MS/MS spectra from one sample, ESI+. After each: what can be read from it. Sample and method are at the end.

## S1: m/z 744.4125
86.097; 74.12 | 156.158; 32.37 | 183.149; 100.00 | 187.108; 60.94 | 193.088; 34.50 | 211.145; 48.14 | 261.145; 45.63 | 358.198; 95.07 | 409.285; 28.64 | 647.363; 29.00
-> No annotation. Retention time: 7.0 min. Energy setting: 50.

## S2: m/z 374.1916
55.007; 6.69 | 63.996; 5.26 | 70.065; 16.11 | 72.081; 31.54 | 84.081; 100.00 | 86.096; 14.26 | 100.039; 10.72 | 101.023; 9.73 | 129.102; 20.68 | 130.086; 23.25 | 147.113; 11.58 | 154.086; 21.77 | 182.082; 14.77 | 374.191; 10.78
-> C16H28N3O7+; most likely C16H27N3O7 as [M+H]+. No structure assigned. Estimated probability 0.99. Retention time: 7.1 min. Energy setting: 50.
Candidates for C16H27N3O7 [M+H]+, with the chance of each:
CC(C)C(NC(=O)C(=O)CCC(=O)O)C(=O)NC(CCCCN)C(=O)O (in silico) (16%)
other (84%)
Fragment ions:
70.065 C4H8N+
72.081 C4H10N+
84.081 C5H10N+
86.096 C5H12N+
100.039 C4H6NO2+
101.023 C4H5O3+
129.102 C6H13N2O+
130.086 C6H12NO2+
147.113 C6H15N2O2+
154.086 C8H12NO2+
182.082 C9H12NO3+
374.191 C16H28N3O7+ precursor

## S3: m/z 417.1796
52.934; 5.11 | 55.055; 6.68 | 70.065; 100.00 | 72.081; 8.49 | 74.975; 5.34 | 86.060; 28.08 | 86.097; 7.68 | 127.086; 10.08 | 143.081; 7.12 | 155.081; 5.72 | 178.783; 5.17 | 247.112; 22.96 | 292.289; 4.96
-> C17H29N4O6S+; most likely C17H28N4O6S as [M+H]+. No structure assigned. Estimated probability 0.94. Retention time: 7.2 min. Energy setting: 50.
Candidates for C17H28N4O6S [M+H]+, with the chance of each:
CSCCC(NC(=O)C1CCCN1C(=O)CNC(=O)C1CC(O)CN1)C(=O)O (in silico) (11%)
CSCCC(NC(=O)C1CCCN1C(=O)C1CC(O)CN1C(=O)CN)C(=O)O (in silico) (4%)
other (85%)
Fragment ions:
55.055 C4H7+
70.065 C4H8N+
72.081 C4H10N+
86.060 C4H8NO+
86.097 C5H12N+
127.086 C6H11N2O+
143.081 C6H11N2O2+
155.081 C7H11N2O2+
247.112 C10H19N2O3S+

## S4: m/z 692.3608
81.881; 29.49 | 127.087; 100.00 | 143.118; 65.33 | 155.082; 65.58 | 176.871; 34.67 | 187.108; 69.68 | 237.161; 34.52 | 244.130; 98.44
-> C32H50N7O10+; most likely C16H23N3O5 as [2M+NH4]+. No structure assigned. This ion alone may not settle the call. Estimated probability 0.92. Retention time: 7.3 min. Energy setting: 50.
Fragment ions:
127.087 C6H11N2O+
143.118 C7H15N2O+
155.082 C7H11N2O2+
187.108 C8H15N2O3+

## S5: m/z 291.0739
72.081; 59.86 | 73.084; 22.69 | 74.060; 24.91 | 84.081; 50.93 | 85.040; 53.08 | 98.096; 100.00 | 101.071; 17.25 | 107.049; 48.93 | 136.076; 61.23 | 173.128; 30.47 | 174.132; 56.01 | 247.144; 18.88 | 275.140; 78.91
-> [M+K]+ of C12H16N2O4: Ser-phe, NC(CO)C(=O)NC(Cc1ccccc1)C(=O)O, or an isomer much like it. Likely class: Carboxylic acids and derivatives. This ion alone may not settle the call. Estimated probability 0.91. Retention time: 7.5 min. Energy setting: 50.
Fragment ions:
72.081 C4H10N+
74.060 C3H8NO+
84.081 C5H10N+
85.040 C3H5N2O+
98.096 C6H12N+
101.071 C4H9N2O+
107.049 C7H7O+
136.076 C8H10NO+

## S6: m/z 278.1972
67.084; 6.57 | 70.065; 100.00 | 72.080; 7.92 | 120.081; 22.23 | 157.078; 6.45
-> Composition C14H24N5O+; not identified further. Estimated probability 0.90. Retention time: 7.7 min. Energy setting: 50.
Fragment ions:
70.065 C4H8N+
72.080 C4H10N+
120.081 C8H10N+

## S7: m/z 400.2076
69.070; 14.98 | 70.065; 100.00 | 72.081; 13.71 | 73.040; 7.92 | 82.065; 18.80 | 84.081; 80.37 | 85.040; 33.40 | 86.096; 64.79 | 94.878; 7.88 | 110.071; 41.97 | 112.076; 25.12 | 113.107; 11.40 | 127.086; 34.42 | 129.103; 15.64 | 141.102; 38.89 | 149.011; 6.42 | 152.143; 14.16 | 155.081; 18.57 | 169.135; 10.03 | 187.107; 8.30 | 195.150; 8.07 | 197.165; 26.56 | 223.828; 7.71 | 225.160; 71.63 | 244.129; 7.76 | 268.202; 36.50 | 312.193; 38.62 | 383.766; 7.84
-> Composition C18H30N3O7+; not identified further. This ion alone may not settle the call. Estimated probability 0.90. Retention time: 7.8 min. Energy setting: 50.
Fragment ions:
69.070 C5H9+
70.065 C4H8N+
72.081 C4H10N+
73.040 C2H5N2O+
82.065 C5H8N+
84.081 C5H10N+
85.040 C3H5N2O+
86.096 C5H12N+
110.071 C5H8N3+
112.076 C6H10NO+
113.107 C6H13N2+
127.086 C6H11N2O+
129.103 C6H13N2O+
141.102 C7H13N2O+
152.143 C10H18N+
155.081 C7H11N2O2+
187.107 C8H15N2O3+
195.150 C11H19N2O+
197.165 C11H21N2O+
225.160 C12H21N2O2+
244.129 C10H18N3O4+
268.202 C14H26N3O2+
312.193 C17H28O5+•

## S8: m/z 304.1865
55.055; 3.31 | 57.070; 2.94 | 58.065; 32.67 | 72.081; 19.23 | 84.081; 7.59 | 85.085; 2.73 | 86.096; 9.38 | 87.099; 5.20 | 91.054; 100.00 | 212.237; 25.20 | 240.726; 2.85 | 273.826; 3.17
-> Composition C13H26N3O5+; not identified further. This ion alone may not settle the call. Estimated probability 0.94. Retention time: 7.8 min. Energy setting: 50.
Fragment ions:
58.065 C3H8N+
72.081 C4H10N+
84.081 C5H10N+
86.096 C5H12N+
91.054 C7H7+

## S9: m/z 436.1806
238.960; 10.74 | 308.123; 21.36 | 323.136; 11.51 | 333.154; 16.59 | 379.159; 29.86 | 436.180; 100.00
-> C17H27N5NaO7+; most likely C17H27N5O7 as [M+Na]+. No structure assigned. Estimated probability 0.91. Retention time: 8.6 min. Energy setting: 50.
Candidates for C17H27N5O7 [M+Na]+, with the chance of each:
CC(=O)NC(C)C(=O)N1CCCC1C(=O)NCC(=O)NC(C)C(=O)NCC(=O)O (in silico) (14%)
other (86%)
Fragment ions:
308.123 C14H21NaO6+•
333.154 C14H22N4NaO4+
379.159 C15H24N4NaO6+ (C2H3NO lost)
436.180 C17H27N5NaO7+ precursor

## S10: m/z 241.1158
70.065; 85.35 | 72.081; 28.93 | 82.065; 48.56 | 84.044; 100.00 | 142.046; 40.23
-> Composition C9H18N2NaO4+; not identified further. This ion alone may not settle the call. Estimated probability 0.91. Retention time: 8.6 min. Energy setting: 50.
Fragment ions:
70.065 C4H8N+
72.081 C4H10N+
82.065 C5H8N+
84.044 C4H6NO+
142.046 C4H9NNaO3+ (C5H9NO lost)

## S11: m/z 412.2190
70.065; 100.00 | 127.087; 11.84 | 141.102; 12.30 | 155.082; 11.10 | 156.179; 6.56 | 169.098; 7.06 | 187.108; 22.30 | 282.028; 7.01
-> C18H30N5O6+; most likely C18H29N5O6 as [M+H]+. No structure assigned. Likely class: Polypeptides. Estimated probability 0.99. Retention time: 8.7 min. Energy setting: 50.
Candidates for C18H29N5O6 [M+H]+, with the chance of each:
CC(NC(=O)C1CCCN1C(=O)CNC(=O)C(C)NC(=O)C1CCCN1)C(=O)O (in silico) (13%)
CC(N)C(=O)N1CCCC1C(=O)NCC(=O)N1CCCC1C(=O)NC(C)C(=O)O (in silico) (3%)
other (84%)
Fragment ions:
70.065 C4H8N+
127.087 C6H11N2O+
141.102 C7H13N2O+
155.082 C7H11N2O2+
169.098 C8H13N2O2+
187.108 C8H15N2O3+

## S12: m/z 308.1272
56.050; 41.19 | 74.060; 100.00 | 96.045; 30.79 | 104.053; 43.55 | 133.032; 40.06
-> C11H22N3O5S+; most likely C11H21N3O5S as [M+H]+. No structure assigned. Likely class: Carboxylic acids and derivatives. Estimated probability 0.91. Retention time: 8.7 min. Energy setting: 50.
Candidates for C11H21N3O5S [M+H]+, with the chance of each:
Thr-Gly-Met, CSCCC(NC(=O)CNC(=O)C(N)C(C)O)C(=O)O (28%)
Met-Thr-Gly, CSCCC(N)C(=O)NC(C(=O)NCC(=O)O)C(C)O (6%)
Thr-Met-Gly, CSCCC(NC(=O)C(N)C(C)O)C(=O)NCC(=O)O (6%)
CNC(CO)C(=O)NCC(=O)NC(CCSC)C(=O)O (in silico) (4%)
CNC(CO)C(=O)NC(CCSC)C(=O)NCC(=O)O (in silico) (3%)
other (53%)
Fragment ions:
56.050 C3H6N+
74.060 C3H8NO+
96.045 C5H6NO+
104.053 C4H10NS+
133.032 C5H9O2S+

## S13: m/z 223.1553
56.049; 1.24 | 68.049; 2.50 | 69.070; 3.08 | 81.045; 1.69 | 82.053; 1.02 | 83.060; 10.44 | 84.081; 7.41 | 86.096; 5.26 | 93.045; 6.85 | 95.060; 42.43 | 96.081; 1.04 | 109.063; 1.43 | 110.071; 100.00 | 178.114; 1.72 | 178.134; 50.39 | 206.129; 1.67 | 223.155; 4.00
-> Composition C11H19N4O+; not identified further. Likely class: Carboxylic acids and derivatives. Estimated probability 1.00. Retention time: 8.7 min. Energy setting: 50.
Fragment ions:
83.060 C4H7N2+
84.081 C5H10N+
86.096 C5H12N+
93.045 C5H5N2+
95.060 C5H7N2+
110.071 C5H8N3+
178.134 C10H16N3+ (CH3NO lost)
223.155 C11H19N4O+ precursor

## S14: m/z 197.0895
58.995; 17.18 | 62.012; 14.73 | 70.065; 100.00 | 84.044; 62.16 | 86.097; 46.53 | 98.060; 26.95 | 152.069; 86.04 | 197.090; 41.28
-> Composition C7H14N2NaO3+; not identified further. This ion alone may not settle the call. Estimated probability 0.96. Retention time: 8.9 min. Energy setting: 50.
Fragment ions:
70.065 C4H8N+
84.044 C4H6NO+
86.097 C5H12N+
98.060 C5H8NO+ (C2H6NNaO2 lost)
152.069 C6H11NNaO2+ (CH3NO lost)
197.090 C7H14N2NaO3+ precursor

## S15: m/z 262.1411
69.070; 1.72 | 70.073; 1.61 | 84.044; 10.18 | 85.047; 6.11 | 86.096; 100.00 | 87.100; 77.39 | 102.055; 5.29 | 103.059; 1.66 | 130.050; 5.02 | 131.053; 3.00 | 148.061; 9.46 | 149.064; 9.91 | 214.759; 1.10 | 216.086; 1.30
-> Composition C13H21NNaO3+; not identified further. This ion alone may not settle the call. Estimated probability 0.94. Retention time: 9.0 min. Energy setting: 50.
Fragment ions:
84.044 C4H6NO+
86.096 C5H12N+
102.055 C4H8NO2+
130.050 C5H8NO3+

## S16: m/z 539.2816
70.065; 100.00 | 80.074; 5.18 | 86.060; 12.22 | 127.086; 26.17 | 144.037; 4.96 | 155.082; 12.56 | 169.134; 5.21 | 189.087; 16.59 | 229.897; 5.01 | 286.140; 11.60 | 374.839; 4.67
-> C24H39N6O8+; most likely C24H38N6O8 as [M+H]+. No structure assigned. Estimated probability 0.98. Retention time: 9.1 min. Energy setting: 50.
Fragment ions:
70.065 C4H8N+
86.060 C4H8NO+
127.086 C6H11N2O+
155.082 C7H11N2O2+
169.134 C9H17N2O+
286.140 C12H20N3O5+

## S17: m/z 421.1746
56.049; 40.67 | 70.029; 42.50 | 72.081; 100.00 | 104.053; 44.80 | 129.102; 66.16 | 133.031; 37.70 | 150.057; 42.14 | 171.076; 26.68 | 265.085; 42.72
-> C16H29N4O7S+; most likely C16H28N4O7S as [M+H]+. No structure assigned. Estimated probability 1.00. Retention time: 9.4 min. Energy setting: 50.
Candidates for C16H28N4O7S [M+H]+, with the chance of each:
CSCCC(NC(=O)C(CC(=O)O)NC(=O)C(NC(=O)CN)C(C)C)C(=O)O (in silico) (10%)
other (90%)
Fragment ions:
56.049 C3H6N+
70.029 C3H4NO+
72.081 C4H10N+
104.053 C4H10NS+
129.102 C6H13N2O+
133.031 C5H9O2S+
150.057 C5H12NO2S+
171.076 C7H11N2O3+
265.085 C9H17N2O5S+

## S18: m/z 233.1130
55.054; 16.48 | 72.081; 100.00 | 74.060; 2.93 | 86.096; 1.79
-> C9H17N2O5+; most likely C9H16N2O5 as [M+H]+. No structure assigned. Likely class: Carboxylic acids and derivatives. Estimated probability 1.00. Retention time: 10.0 min. Energy setting: 50.
Candidates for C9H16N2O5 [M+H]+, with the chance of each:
H-val-asp-oh, CC(C)C(N)C(=O)NC(CC(=O)O)C(=O)O (46%)
other (54%)
Fragment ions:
55.054 C4H7+
72.081 C4H10N+

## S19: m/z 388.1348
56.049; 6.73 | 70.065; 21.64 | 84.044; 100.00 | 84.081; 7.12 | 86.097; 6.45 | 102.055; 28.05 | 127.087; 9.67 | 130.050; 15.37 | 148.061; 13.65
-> Tentative composition C15H22N3O9+. Estimated probability 0.86. Retention time: 10.2 min. Energy setting: 50.
Candidates, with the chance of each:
H-Glu-Glu-Glu-OH, NC(CCC(=O)O)C(=O)NC(CCC(=O)O)C(=O)NC(CCC(=O)O)C(=O)O as [M+H-H2O]+ (30%)
O=C(O)CCC(NC(=O)C(CCC(=O)O)NC(=O)C1CCC(=O)N1)C(=O)O as [M+H]+ (in silico) (6%)
other (64%)
Fragment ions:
56.049 C3H6N+
70.065 C4H8N+
84.044 C4H6NO+
84.081 C5H10N+
86.097 C5H12N+
102.055 C4H8NO2+
127.087 C6H11N2O+
130.050 C5H8NO3+
148.061 C5H10NO4+

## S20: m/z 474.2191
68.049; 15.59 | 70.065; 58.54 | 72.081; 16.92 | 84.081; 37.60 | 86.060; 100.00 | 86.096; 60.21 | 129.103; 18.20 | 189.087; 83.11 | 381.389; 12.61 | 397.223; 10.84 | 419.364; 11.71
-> C19H32N5O9+; most likely C19H31N5O9 as [M+H]+. No structure assigned. Estimated probability 0.95. Retention time: 10.5 min. Energy setting: 50.
Fragment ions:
68.049 C4H6N+
70.065 C4H8N+
72.081 C4H10N+
84.081 C5H10N+
86.060 C4H8NO+
86.096 C5H12N+
129.103 C6H13N2O+
189.087 C7H13N2O4+

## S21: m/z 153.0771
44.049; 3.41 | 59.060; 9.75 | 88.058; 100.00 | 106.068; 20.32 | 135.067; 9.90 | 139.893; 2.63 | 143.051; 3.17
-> Unassigned. Retention time: 10.9 min. Energy setting: 50.

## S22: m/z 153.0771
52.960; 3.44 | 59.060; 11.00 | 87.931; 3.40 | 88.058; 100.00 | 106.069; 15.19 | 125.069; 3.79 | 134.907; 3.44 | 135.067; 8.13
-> Unknown. Retention time: 11.0 min. Energy setting: 50.

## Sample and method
Mass spectrometer: Thermo Orbitrap Exploris 240
Sample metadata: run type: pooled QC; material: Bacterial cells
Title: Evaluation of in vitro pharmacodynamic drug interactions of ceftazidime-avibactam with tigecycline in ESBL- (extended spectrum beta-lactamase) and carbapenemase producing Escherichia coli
